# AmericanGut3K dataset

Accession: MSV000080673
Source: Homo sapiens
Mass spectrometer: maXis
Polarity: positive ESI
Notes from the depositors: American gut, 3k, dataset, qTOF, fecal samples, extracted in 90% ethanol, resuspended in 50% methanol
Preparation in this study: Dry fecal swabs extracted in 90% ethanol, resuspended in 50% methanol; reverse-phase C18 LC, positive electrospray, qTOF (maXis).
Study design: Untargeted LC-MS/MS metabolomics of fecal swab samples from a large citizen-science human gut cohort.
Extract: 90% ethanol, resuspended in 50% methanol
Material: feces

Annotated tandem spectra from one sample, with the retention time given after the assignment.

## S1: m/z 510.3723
142.0274 100 C2H9NO4P+
255.2328 50
369.3523 44 C27H45+
256.2352 12
147.1176 11 C11H15+
370.3561 10
227.2001 7
175.1494 6 C13H19+
161.1345 6 C12H17+
493.3739 5
## S2: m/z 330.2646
76.0399 100 C2H6NO2+
312.2551 94 C18H34NO3+
330.2637 41 precursor
237.2230 28 C16H29O+
313.2573 23
135.1159 12
219.2109 12 C16H27+
109.1048 8
266.2512 6 C17H32NO+
97.1012 5 C7H13+
## S3: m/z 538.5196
264.2693 100 C18H34N+
520.5084 82
521.5115 29
265.2734 18
282.2802 15 C18H36NO+
502.4980 10 C34H64NO+
536.5776 10
252.2690 10 C17H34N+
503.5013 4
522.5198 4
## S4: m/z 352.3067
195.1241 100 C8H19O5+
335.2806 62 C18H39O5+
89.0593 26
133.0868 20
196.1280 14
336.2821 8
107.0726 6
81.0692 5
151.1495 5 C11H19+
151.1008 5
## S5: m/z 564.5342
264.2693 100 C18H34N+
546.5214 37
265.2731 25
282.2808 21 C18H36NO+
547.5241 19
561.3225 18
562.3262 15
562.5292 12
252.2695 8 C17H34N+
528.5124 5
## S6: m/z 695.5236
395.2563 100 C24H36NaO3+
693.4758 26
396.2558 19
171.1380 5 C10H19O2+
692.4612 5
133.0869 4
143.1084 3
692.9765 3
397.2725 3
89.0606 3
## S7: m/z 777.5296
371.2583 100 C24H35O3+
389.2696 88 C24H37O4+
325.2538 48 C23H33O+
372.2632 28
390.2724 22
353.2485 18 C24H33O2+
391.2836 14
326.2570 10
355.2635 9 C24H35O2+
147.1178 8 C11H15+
## S8: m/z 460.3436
309.2794 100 C20H37O2+
310.2812 30
165.0927 27 C10H13O2+
97.1043 21
441.3548 17
121.1039 14
413.3408 12
191.1791 11
163.1142 10
442.3383 9
## S9: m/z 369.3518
369.3532 100 precursor
147.1183 17 C11H15+
161.1329 13 C12H17+
95.0869 10 C7H11+
135.1170 9 C10H15+
175.1503 8 C13H19+
243.2121 8 C18H27+
137.1324 7 C10H17+
121.1018 5 C9H13+
203.1796 5 C15H23+
## S10: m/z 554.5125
264.2696 100 C18H34N+
536.5042 87 C34H66NO3+
537.5012 32
518.4965 28 C34H64NO2+
538.5213 26
265.2750 26
282.2817 23 C18H36NO+
252.2697 18 C17H34N+
506.4938 7 C33H64NO2+
253.2764 6
## S11: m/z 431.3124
326.2689 100 C19H36NO3+
106.0512 56 C3H8NO3+
413.3021 44 C22H41N2O5+
145.0628 25
163.0728 17 C5H11N2O4+
280.2654 15 C18H34NO+
298.2772 14 C18H36NO2+
251.2380 13 C17H31O+
327.2754 12
177.1651 11 C13H21+
## S12: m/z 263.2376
263.2368 100 precursor
245.2263 52 C18H29+
107.0865 21 C8H11+
95.0860 19 C7H11+
81.0703 16 C6H9+
133.1032 16
147.1161 13
135.1169 10 C10H15+
109.0715 10
165.1654 10 C12H21+
## S13: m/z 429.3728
429.3726 100 precursor
165.0924 40 C10H13O2+
163.1123 10 C11H15O+
166.0957 9
177.0889 9
205.1230 9 C13H17O2+
191.1078 8 C12H15O2+
219.1370 7
427.3081 6
179.1080 5 C11H15O2+
## S14: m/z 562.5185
544.5128 100 C36H66NO2+
264.2720 93
282.2801 51 C18H36NO+
545.5087 40
262.2511 39
559.3821 25
265.2732 23
526.5114 18
560.5123 17
560.3893 17
## S15: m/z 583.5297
283.2642 100 C18H35O2+
265.2539 56 C18H33O+
284.2668 23
247.2435 13 C18H31+
266.2568 10
547.5065 9
299.2570 9
529.5000 6 C36H65O2+
135.1183 5 C10H15+
97.1033 5
## S16: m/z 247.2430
247.2418 100 precursor
135.1177 20 C10H15+
149.1330 20 C11H17+
121.1021 17 C9H13+
79.0554 9 C6H7+
107.0846 8
163.1481 6 C12H19+
124.0891 6
95.0862 6 C7H11+
109.1020 6 C8H13+
## S17: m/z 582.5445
264.2701 100 C18H34N+
564.5350 60 C36H70NO3+
265.2743 26
282.2770 23
252.2709 21 C17H34N+
565.5320 11
546.5212 8
247.2433 8 C18H31+
547.5323 6
528.5128 6
## S18: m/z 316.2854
299.2587 100 C18H35O3+
141.1289 17 C9H17O+
300.2633 15
281.2492 13 C18H33O2+
263.2395 7 C18H31O+
123.1178 7 C9H15+
245.2276 7 C18H29+
95.0861 6 C7H11+
253.2543 6 C17H33O+
97.1018 5 C7H13+
## S19: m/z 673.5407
355.2638 100 C24H35O2+
373.2748 81 C24H37O3+
309.2598 41 C23H33+
356.2658 26
374.2777 22
337.2545 19 C24H33O+
241.2180 14 C15H29O2+
215.1804 14 C16H23+
310.2613 9
133.0985 7
## S20: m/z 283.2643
265.2538 100 C18H33O+
247.2431 93 C18H31+
97.1021 38 C7H13+
149.1335 38 C11H17+
135.1179 37 C10H15+
83.0863 34 C6H11+
85.1020 33 C6H13+
153.1284 31 C10H17O+
139.1126 31 C9H15O+
125.0970 30 C8H13O+

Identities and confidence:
S1 (510.3723): Level 3: C29H52NO4P | [M+H]+ | CC(C)CCCC(C)C1CCC2C3CC=C4CC(OP(=O)(O)OCCN)CCC4(C)C3CCC12C or isomer. tR 6.91 min.
S2 (330.2646): Level 3: C18H35NO4 | [M+H]+ | 3-hydroxyhexadecanoyl glycine or isomer | C(C)CCCCCCCCCCCC(O)CC(=O)NCC(=O)O The spectrum does not place double bonds or branches. tR 6.04 min.
S3 (538.5196): Head-group and chain ions give ceramide: Cer 18:1;O2/16:0, C34H67NO3, [M+H]+. tR 9.88 min.
S4 (352.3067): Ion C18H42NO5+, likely [M+NH4]+ of C18H38O5; structure open. Class: Organooxygen compounds. tR 5.85 min.
Structure candidates for C18H38O5 [M+NH4]+, most likely first: 2-[2-[2-(2-decoxyethoxy)ethoxy]ethoxy]ethanol, CCCCCCCCCCOCCOCCOCCOCCO: 49%; 2-[2-[2-[2-(2-methylnonoxy)ethoxy]ethoxy]ethoxy]ethanol, CCCCCCCC(C)COCCOCCOCCOCCO: 6%; 2-[2-[2-[2-(8-methylnonoxy)ethoxy]ethoxy]ethoxy]ethanol, CC(C)CCCCCCCOCCOCCOCCOCCO: 6%; 2-[2-[2-[2-(2-propylheptoxy)ethoxy]ethoxy]ethoxy]ethanol, CCCCCC(CCC)COCCOCCOCCOCCO: 4%; not listed: 35%
S5 (564.5342): ceramide; Cer 18:1;O2/18:1; C36H69NO3; [M+H]+. tR 9.96 min.
S6 (695.5236): Ion C42H72NaO6+, likely [M+Na]+ of C42H72O6; structure open. Class: Steroids and steroid derivatives. Another ion of the same compound would help confirm this. tR 6.54 min.
S7 (777.5296): The ion is C48H73O8+. Class: Steroids and steroid derivatives. tR 5.12 min.
S8 (460.3436): The ion is C28H46NO4+. tR 7.80 min.
S9 (369.3518): The ion is C27H45+. May be an in-source fragment. tR 9.61 min.
S10 (554.5125): Ion C34H68NO4+, likely [M+H]+ of C34H67NO4; structure open. tR 9.53 min.
S11 (431.3124): Ion C22H43N2O6+, likely [M+H]+ of C22H42N2O6; structure open. Class: Carboxylic acids and derivatives. tR 5.83 min.
Structure candidates for C22H42N2O6 [M+H]+, most likely first: N-3-hydroxy-13-methyl-hexadecanoyl glycyl-serine, CC(C)CCCCCCCCCCCC(O)CC(=O)NCC(=O)NC(CO)C(=O)O: 46%; CCCCCCCCCCCCCCC(O)CC(=O)NCC(=O)NC(CO)C(=O)O (in silico): 4%; not listed: 50%
S12 (263.2376): The ion is C18H31O+. tR 6.65 min.
S13 (429.3728): The ion is C29H49O2+. Class: Prenol lipids. tR 9.11 min.
Structure candidates for C29H48O2 [M+H]+, most likely first: Cc1c(C)c2c(c(C)c1O)CCC(C)(C=CCC(C)CCCC(C)CCCC(C)C)O2: 26%; not listed: 74%
S14 (562.5185): Fragments are those of a ceramide. Mass fits Cer 18:1;O2/18:2, C36H67NO3, as [M+H]+. Double-bond positions are not determined. tR 9.50 min.
S15 (583.5297): Ion C36H71O5+, likely [M+H]+ of C36H70O5; structure open. Class: Fatty Acyls. tR 9.60 min.
Structure candidates for C36H70O5 [M+H]+, most likely first: 12-(12-hydroxyoctadecanoyloxy)octadecanoic acid, CCCCCCC(O)CCCCCCCCCCC(=O)OC(CCCCCC)CCCCCCCCCCC(=O)O: 13%; 12-(7-hydroxyoctadecanoyloxy)octadecanoic acid, CCCCCCCCCCCC(O)CCCCCC(=O)OC(CCCCCC)CCCCCCCCCCC(=O)O: 6%; not listed: 81%
S16 (247.2430): The ion is C18H31+. tR 6.48 min.
S17 (582.5445): Ion C36H72NO4+, likely [M+H]+ of C36H71NO4; structure open. Class: Sphingolipids. tR 8.86 min.
S18 (316.2854): The ion is C18H38NO3+. Class: Fatty Acyls. tR 6.65 min.
S19 (673.5407): Ion C42H73O6+, likely [M+H]+ of C42H72O6; structure open. Class: Steroids and steroid derivatives. tR 6.55 min.
S20 (283.2643): The ion is C18H35O2+. tR 6.43 min.
